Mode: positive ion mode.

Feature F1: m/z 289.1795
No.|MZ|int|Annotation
1|55.0187|62|C3H3O+
2|55.0550|144|C4H7+
3|67.0550|205|C5H7+
4|69.0706|67|C5H9+
5|79.0548|324|C6H7+
6|81.0341|81|
7|81.0705|629|C6H9+
8|83.0497|70|
9|91.0547|283|C7H7+
10|93.0704|165|C7H9+
11|95.0495|66|C6H7O+
12|95.0859|139|C7H11+
13|105.0702|240|C8H9+
14|107.0493|95|C7H7O+
15|107.0858|114|C8H11+
16|109.0651|268|C7H9O+
17|117.0700|120|C9H9+
18|119.0856|141|C9H11+
19|121.0650|89|C8H9O+
20|129.0700|69|C10H9+
21|131.0855|142|C10H11+
22|133.1014|112|C10H13+
23|135.0803|81|C9H11O+
24|143.0855|117|C11H11+
25|145.1009|98|C11H13+
26|155.0852|92|C12H11+
27|159.0804|165|C11H11O+
28|161.0961|82|C11H13O+
29|163.0750|66|
30|163.1114|145|
31|173.0961|162|C12H13O+
32|179.1064|66|
33|183.1168|174|
34|229.1222|161|
35|271.1690|1000|C18H23O2+ (loss of H2O)
36|289.1796|167|C18H25O3+ (precursor)
Call: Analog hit: Prostaglandin A1 | CCCCCC(O)C=CC1C=CC(=O)C1CCCCCCC(=O)O | [M+H-H2O]+ | delta -30.0470 | -C2H6. Ion formula C18H25O3+. The link is tentative. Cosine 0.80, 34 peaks. Collision energy 27.5.

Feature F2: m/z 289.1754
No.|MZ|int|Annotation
1|55.0550|44|C4H7+
2|56.0503|31|
3|67.0550|16|
4|72.0815|29|
5|84.0813|549|C5H10N+
6|86.0971|17|
7|102.0916|14|
8|122.0600|14|
9|126.0663|23|
10|130.0862|1000|C6H12NO2+
11|151.0614|13|
12|183.1164|10|
13|289.1754|32|C13H25N2O5+ (precursor)
Call: C13H25N2O5+; most likely C13H24N2O5 as [M+H]+. No structure assigned. Class: Carboxylic acids and derivatives. Collision energy 27.5.

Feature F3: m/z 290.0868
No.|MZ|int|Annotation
1|53.0395|11|
2|55.0551|15|
3|56.0502|24|
4|57.0343|32|
5|60.0451|25|
6|61.0293|42|C2H5O2+
7|68.9979|46|C3HO2+
8|69.0342|21|
9|70.0659|11|
10|73.0291|24|
11|81.0341|36|
12|84.0450|1000|C4H6NO+
13|85.0290|168|C4H5O2+
14|87.0083|58|C3H3O3+
15|96.0449|18|
16|97.0290|42|C5H5O2+
17|98.0603|52|C5H8NO+
18|99.0447|11|
19|103.0393|165|C4H7O3+
20|105.0188|27|
21|108.0446|32|
22|109.0286|40|C6H5O2+
23|126.0551|263|C6H8NO2+
24|127.0390|46|C6H7O3+
25|129.0181|54|C5H5O4+
26|133.0653|13|
27|147.0288|37|
28|156.0654|18|
29|168.0655|97|C8H10NO3+
30|184.1207|16|
31|186.0758|31|
32|189.0392|60|C7H9O6+
33|204.0872|33|
34|228.0877|14|
35|272.0776|23|
36|290.0865|175|C11H16NO8+ (precursor)
Call: The ion is C11H16NO8+. Collision energy 27.5.

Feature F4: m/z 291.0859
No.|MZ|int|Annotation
1|55.0186|29|C3H3O+
2|57.0706|55|
3|65.0391|18|C5H5+
4|67.0550|34|C5H7+
5|68.9978|22|C3HO2+
6|69.0341|21|
7|70.0657|25|
8|72.0813|29|
9|79.0546|25|
10|81.0704|24|
11|83.0496|25|C5H7O+
12|84.0449|42|
13|84.0814|34|
14|91.0546|44|C7H7+
15|93.0703|18|
16|95.0497|50|C6H7O+
17|105.0702|37|
18|111.0442|35|C6H7O2+
19|115.0546|20|C9H7+
20|119.0492|78|C8H7O+
21|119.0857|23|
22|123.0442|667|C7H7O2+
23|127.0391|19|C6H7O3+
24|133.0646|18|C9H9O+
25|139.0388|1000|C7H7O3+
26|143.0491|24|C10H7O+
27|147.0440|212|C9H7O2+
28|151.0390|18|C8H7O3+
29|161.0595|93|C10H9O2+
30|165.0546|132|C9H9O3+
31|169.0492|27|C8H9O4+
32|179.0699|23|C10H11O3+
33|203.1427|20|
34|207.0647|63|C11H11O4+ (loss of C4H4O2)
35|273.1233|73|
36|291.0855|65|C15H15O6+ (precursor)
Call: [M+H]+, C15H14O6, c1(O)ccc(C2Oc3cc(O)cc(O)c3CC2O)cc1O, epicatechin [level 2] The isomer 3`,4,4`,5,7-Pentahydroxyflavan (Oc1cc(O)c2c(c1)OC(c1ccc(O)c(O)c1)CC2O) fits about as well. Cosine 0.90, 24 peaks. Collision energy 27.5.

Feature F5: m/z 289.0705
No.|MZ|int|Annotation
1|65.0393|49|C5H5+
2|67.0550|65|C5H7+
3|68.9977|34|
4|70.0659|63|
5|81.0341|34|
6|81.0704|33|
7|83.0496|31|
8|84.0814|37|
9|85.0289|31|
10|86.0968|30|
11|91.0547|42|C7H7+
12|93.0340|47|C6H5O+
13|95.0133|44|C5H3O2+
14|95.0496|52|C6H7O+
15|105.0704|37|
16|111.0443|108|C6H7O2+
17|123.0442|201|C7H7O2+
18|127.0391|229|C6H7O3+
19|131.0491|32|
20|131.0856|49|
21|135.0440|262|C8H7O2+
22|139.0389|1000|C7H7O3+
23|141.0674|32|
24|143.0855|55|C11H11+
25|151.0389|97|C8H7O3+
26|155.0851|48|C12H11+
27|157.1008|44|C12H13+
28|163.0390|92|C9H7O3+
29|168.0936|52|
30|183.1167|137|
31|201.1279|52|
32|229.1220|135|
33|261.0734|38|
34|271.0601|30|
35|271.1655|32|
36|289.0700|32|C15H13O6+ (precursor)
Call: C15H13O6+; most likely C15H12O6 as [M+H]+. No structure assigned. Collision energy 27.5.
Structure candidates for C15H12O6 [M+H]+, most likely first: O=C1C=CC(=C2Oc3cc(O)cc(O)c3CC2O)CC1=O (9%) | 2-(2,6-dihydroxyphenyl)-5,7-dihydroxy-4H-chromen-3-one, O=C1Cc2c(O)cc(O)cc2OC1c1c(O)cccc1O (7%) | Oc1ccc2c(c1)OC1c3c(O)cc(O)cc3OC2C1O (6%) | other (78%)

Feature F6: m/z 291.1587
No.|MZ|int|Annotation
1|67.0548|11|
2|69.0706|13|
3|69.9902|27|
4|69.9942|10|
5|79.0547|13|
6|81.0704|22|
7|91.0547|12|
8|95.0495|11|
9|107.0858|10|
10|109.0291|13|
11|109.0649|35|
12|127.0391|17|
13|137.0598|54|C8H9O2+
14|153.0554|14|
15|165.0546|1000|C9H9O3+
16|166.0575|10|
17|205.0858|10|
18|221.1171|757|C13H17O3+ (loss of C4H6O)
19|222.1204|12|
20|223.0970|11|
21|291.1593|19|C17H23O4+ (precursor)
Call: C17H23O4+; most likely C17H22O4 as [M+H]+. No structure assigned. Collision energy 27.5.

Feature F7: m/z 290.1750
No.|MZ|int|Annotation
1|55.0550|12|
2|56.0503|27|
3|56.9655|11|
4|57.0707|22|
5|58.0659|11|
6|65.0393|16|
7|67.0550|82|C5H7+
8|69.0705|46|C5H9+
9|71.0862|11|
10|74.0607|22|
11|79.0548|26|
12|81.0704|24|
13|82.0656|23|
14|88.0762|92|C4H10NO+
15|91.0547|18|
16|93.0339|10|
17|93.0703|33|
18|95.0861|21|
19|97.0653|20|
20|105.0703|11|
21|107.0858|22|
22|110.0603|246|C6H8NO+
23|111.0444|104|C6H7O2+
24|118.0862|13|
25|122.0814|14|
26|123.0442|22|
27|135.1167|30|
28|137.0595|12|
29|138.0549|1000|C7H8NO2+
30|163.0750|18|
31|184.1200|26|
32|226.1114|18|
33|230.1254|25|
34|242.2474|95|
35|244.1223|11|
36|290.1754|49|C17H24NO3+ (precursor)
Call: The ion is C17H24NO3+. Collision energy 27.5.

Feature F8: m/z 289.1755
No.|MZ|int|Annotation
1|55.0550|25|
2|56.0503|31|
3|67.0550|14|
4|72.0814|24|
5|84.0813|516|C5H10N+
6|86.0971|15|
7|130.0863|1000|C6H12NO2+
8|243.1693|10|
9|289.1755|27|C13H25N2O5+ (precursor)
Call: C13H25N2O5+; most likely C13H24N2O5 as [M+H]+. No structure assigned. Collision energy 27.5.

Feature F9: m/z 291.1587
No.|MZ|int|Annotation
1|81.0703|14|
2|91.0546|11|
3|109.0285|20|
4|109.0651|38|
5|109.1014|10|
6|127.0393|18|
7|137.0597|58|C8H9O2+
8|153.0544|19|
9|165.0547|1000|C9H9O3+
10|166.0580|14|
11|205.0862|13|
12|221.1172|423|C13H17O3+ (loss of C4H6O)
13|291.1586|12|C17H23O4+ (precursor)
Call: C17H23O4+; most likely C17H22O4 as [M+H]+. No structure assigned. Collision energy 27.5.

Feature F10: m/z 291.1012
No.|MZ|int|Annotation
1|91.0547|10|
2|105.0700|11|
3|165.0697|15|C13H9+
4|189.0697|13|
5|190.0778|10|
6|191.0852|59|C15H11+
7|192.0928|26|
8|202.0775|245|C16H10+•
9|203.0853|284|C16H11+ (loss of C3H4O3)
10|204.0924|20|
11|205.0645|36|C15H9O+ (loss of C4H6O2)
12|213.0697|14|
13|215.0856|19|C17H11+ (loss of C2H4O3)
14|218.0721|15|
15|219.0803|119|C16H11O+ (loss of C3H4O2)
16|220.0880|93|C16H12O+•
17|230.0722|39|C17H10O+•
18|231.0802|365|C17H11O+ (loss of C2H4O2)
19|232.0877|87|
20|233.0599|14|
21|235.1118|17|C17H15O+ (loss of C2O2)
22|243.0801|9|
23|245.0959|14|
24|247.0750|93|C17H11O2+ (loss of C2H4O)
25|248.0830|229|C17H12O2+•
26|249.0893|12|
27|258.0677|37|C18H10O2+•
28|259.0753|330|C18H11O2+ (loss of CH4O)
29|260.0829|236|C18H12O2+•
30|261.0898|18|
31|262.0975|20|
32|263.1064|136|C18H15O2+ (loss of CO)
33|275.0698|40|
34|276.0779|173|C18H12O3+•
35|277.0853|32|
36|291.1010|1000|C19H15O3+ (precursor)
Call: The ion is C19H15O3+. Collision energy 27.5.

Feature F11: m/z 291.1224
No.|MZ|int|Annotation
1|91.0545|71|C7H7+
2|93.0703|47|C7H9+
3|100.1124|48|
4|105.0702|67|C8H9+
5|115.0546|47|C9H7+
6|128.0619|79|C10H8+•
7|129.0699|158|C10H9+
8|131.0855|188|C10H11+
9|141.0697|120|C11H9+
10|143.0854|48|C11H11+
11|144.0570|66|C10H8O+•
12|145.0649|88|C10H9O+
13|157.0648|114|C11H9O+
14|158.0726|87|C11H10O+•
15|159.0804|334|C11H11O+
16|161.0960|70|C11H13O+
17|169.0640|54|
18|171.0805|110|C12H11O+
19|172.0882|99|C12H12O+•
20|173.0597|62|C11H9O2+
21|173.0963|52|C12H13O+
22|174.0674|113|C11H10O2+•
23|175.0752|47|C11H11O2+
24|185.0961|56|C13H13O+
25|186.0676|63|C12H10O2+•
26|187.0752|84|C12H11O2+
27|188.0832|83|C12H12O2+•
28|189.0908|161|C12H13O2+
29|198.0676|72|C13H10O2+•
30|201.0906|97|C13H13O2+ (loss of C3H6O3)
31|213.0908|144|C14H13O2+ (loss of C2H6O3)
32|215.1066|45|C14H15O2+ (loss of C2H4O3)
33|225.0911|78|C15H13O2+ (loss of CH6O3)
34|261.1119|72|C15H17O4+ (loss of CH2O)
35|273.1115|52|
36|291.1229|1000|C16H19O5+ (precursor)
Call: The ion is C16H19O5+. Collision energy 27.5.

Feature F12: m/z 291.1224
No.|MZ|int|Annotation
1|55.0186|14|
2|67.0185|19|
3|67.0549|19|
4|69.0341|21|
5|70.0658|18|
6|79.0549|59|C6H7+
7|81.0705|23|
8|84.0448|26|
9|91.0549|32|
10|93.0701|17|
11|95.0495|27|
12|103.0544|30|
13|105.0702|297|C8H9+
14|107.0495|754|C7H7O+
15|107.0858|18|
16|109.0289|13|
17|113.0598|27|
18|119.0858|20|
19|121.0649|18|
20|121.1018|12|
21|125.0235|104|C6H5O3+
22|127.0390|17|
23|131.0858|12|
24|133.0648|1000|C9H9O+
25|141.0546|124|C7H9O3+
26|143.0859|12|
27|145.1013|15|
28|147.0804|79|C10H11O+
29|157.0650|21|
30|167.0704|377|C9H11O3+
31|171.0807|12|
32|179.0703|12|
33|185.1327|14|
34|213.0909|12|
35|273.1118|216|C16H17O4+ (loss of H2O)
36|291.1212|84|C16H19O5+ (precursor)
Call: C16H19O5+; most likely C16H18O5 as [M+H]+. No structure assigned. Collision energy 27.5.

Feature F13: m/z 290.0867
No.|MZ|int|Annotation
1|56.0504|30|
2|57.0343|24|
3|57.0708|26|
4|61.0292|34|
5|68.9979|38|
6|69.0343|15|
7|70.0659|78|C4H8N+
8|73.0291|24|
9|81.0341|39|
10|84.0450|1000|C4H6NO+
11|85.0290|166|C4H5O2+
12|87.0082|72|C3H3O3+
13|88.0762|66|C4H10NO+
14|96.0447|22|
15|97.0288|25|
16|98.0605|44|C5H8NO+
17|103.0394|144|C4H7O3+
18|105.0183|26|
19|108.0444|27|
20|109.0287|31|
21|114.0919|24|
22|126.0551|231|C6H8NO2+
23|127.0392|28|
24|129.0186|46|C5H5O4+
25|132.1019|94|
26|147.0286|41|C5H7O5+
27|150.1124|83|
28|168.0654|71|C8H10NO3+
29|171.0282|19|
30|184.1206|18|
31|186.0756|29|
32|189.0393|53|C7H9O6+
33|204.0863|28|
34|246.2432|30|
35|272.0771|36|
36|290.0866|117|C11H16NO8+ (precursor)
Call: The ion is C11H16NO8+. Collision energy 27.5.

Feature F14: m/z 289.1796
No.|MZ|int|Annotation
1|55.0187|104|C3H3O+
2|55.0551|478|C4H7+
3|57.0344|188|
4|67.0549|237|C5H7+
5|69.0706|131|C5H9+
6|70.0510|99|
7|79.0549|322|C6H7+
8|81.0704|331|C6H9+
9|83.0861|189|C6H11+
10|91.0546|273|C7H7+
11|93.0705|136|C7H9+
12|97.1016|267|C7H13+
13|105.0702|194|C8H9+
14|107.0858|222|C8H11+
15|115.0545|202|C9H7+
16|117.0701|801|C9H9+
17|119.0856|228|C9H11+
18|125.0964|160|C8H13O+
19|129.0698|152|C10H9+
20|131.0856|224|C10H11+
21|135.0802|106|C9H11O+
22|143.0856|274|C11H11+
23|145.0647|717|C10H9O+
24|145.1010|114|C11H13+
25|155.0851|172|C12H11+
26|157.1012|199|C12H13+
27|159.0806|146|C11H11O+
28|168.0933|114|
29|169.1012|100|C13H13+
30|183.1170|371|C14H15+
31|201.1275|105|
32|215.1430|196|
33|225.1624|105|
34|229.1220|270|
35|271.1690|1000|C18H23O2+ (loss of H2O)
36|289.1795|223|C18H25O3+ (precursor)
Call: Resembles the [M+H-2H2O]+ spectrum of FA 18:2;O3 (m/z 293.2111); the precursor differs by -H4. Ion formula C18H25O3+. The link is tentative. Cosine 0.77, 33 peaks. Collision energy 27.5.

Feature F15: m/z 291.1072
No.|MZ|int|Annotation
1|55.0185|18|
2|57.0707|1000|C4H9+
3|69.0342|13|
4|70.0659|50|
5|71.0497|14|
6|72.0813|19|
7|81.0702|11|
8|83.0132|28|
9|84.0812|27|
10|85.0291|10|
11|85.0653|171|C5H9O+
12|86.0969|25|
13|87.0445|26|
14|91.0551|10|
15|93.0705|12|
16|99.0441|15|
17|103.0756|10|
18|105.0701|10|
19|110.0715|22|
20|111.0079|15|
21|113.0233|28|
22|115.0391|18|
23|119.0859|10|
24|120.0806|15|
25|143.0337|21|
26|147.0438|16|
27|203.1430|11|
28|249.1339|10|
Call: C12H19O8+; most likely C12H18O8 as [M+H]+. No structure assigned. Collision energy 27.5.

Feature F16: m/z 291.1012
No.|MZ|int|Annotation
1|55.0550|72|C4H7+
2|72.0815|111|
3|82.0657|42|
4|83.0861|35|
5|100.1124|110|
6|110.0602|35|
7|111.0443|24|C6H7O2+
8|128.0705|33|
9|141.1147|63|
10|146.0600|209|
11|155.1122|26|
12|182.1539|90|
13|191.0853|40|C15H11+
14|199.1804|42|
15|202.0775|213|C16H10+•
16|203.0854|242|C16H11+ (loss of C3H4O3)
17|205.0645|30|C15H9O+ (loss of C4H6O2)
18|209.1650|23|
19|210.1489|69|
20|219.0803|103|C16H11O+ (loss of C3H4O2)
21|220.0881|85|C16H12O+•
22|230.0721|37|
23|231.0803|379|C17H11O+ (loss of C2H4O2)
24|232.0880|76|C17H12O+•
25|245.1282|80|
26|247.0751|76|C17H11O2+ (loss of C2H4O)
27|248.0831|219|C17H12O2+•
28|258.0675|34|
29|259.0753|307|C18H11O2+ (loss of CH4O)
30|260.0830|247|C18H12O2+•
31|261.0898|23|
32|263.1064|103|C18H15O2+ (loss of CO)
33|275.0701|33|C18H11O3+ (loss of CH4)
34|276.0780|176|C18H12O3+•
35|277.0848|24|
36|291.1013|1000|C19H15O3+ (precursor)
Call: The ion is C19H15O3+. Collision energy 27.5.

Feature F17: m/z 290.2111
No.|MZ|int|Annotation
1|55.0186|14|
2|55.0551|19|C4H7+
3|67.0550|13|
4|69.0706|43|C5H9+
5|70.0657|11|
6|73.0291|31|C3H5O2+
7|73.0654|21|C4H9O+
8|79.0550|17|
9|81.0706|21|C6H9+
10|84.0449|31|C4H6NO+
11|88.0766|15|
12|91.0547|22|C7H7+
13|93.0705|17|
14|95.0859|12|
15|105.0701|19|C8H9+
16|107.0492|10|
17|107.0857|12|
18|118.0653|112|C8H8N+
19|119.0857|23|C9H11+
20|131.0858|10|
21|132.0808|43|C9H10N+
22|132.1019|13|
23|133.0886|21|
24|134.0964|11|
25|143.0850|9|
26|145.1009|12|
27|146.0962|36|C10H12N+
28|147.0804|10|
29|150.1122|11|
30|176.1434|437|C12H18N+
31|184.1204|12|
32|202.1591|10|
33|230.1258|11|
34|246.1492|13|
35|273.1844|13|
36|290.2113|1000|C18H28NO2+ (precursor)
Call: The ion is C18H28NO2+. Collision energy 27.5.

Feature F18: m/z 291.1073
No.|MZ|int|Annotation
1|55.0187|11|
2|56.9656|12|
3|57.0707|1000|C4H9+
4|69.0344|23|
5|70.0659|92|
6|71.0501|10|
7|72.0816|24|
8|79.0548|11|
9|81.0705|10|
10|83.0133|31|
11|84.0451|19|
12|84.0814|54|
13|85.0291|17|
14|85.0654|98|C5H9O+
15|86.0971|29|
16|87.0447|23|
17|91.0549|20|
18|93.0704|12|
19|99.0448|19|
20|103.0546|12|
21|103.0762|17|
22|105.0705|19|
23|107.0859|11|
24|110.0718|27|
25|111.0083|20|
26|113.0239|20|
27|115.0393|33|
28|116.0713|10|
29|120.0811|22|
30|129.1026|26|
31|130.0657|15|
32|143.0345|27|
33|175.1488|14|
34|203.0850|15|
35|203.1426|13|
36|248.0837|11|
Call: C12H19O8+; most likely C12H18O8 as [M+H]+. No structure assigned. Collision energy 27.5.

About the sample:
Study organism: Passiflora edulis
Mass spectrometer: Q Exactive
Title: Reference metabolome of Passiflora edulis, several tissues, redundant spectra removed
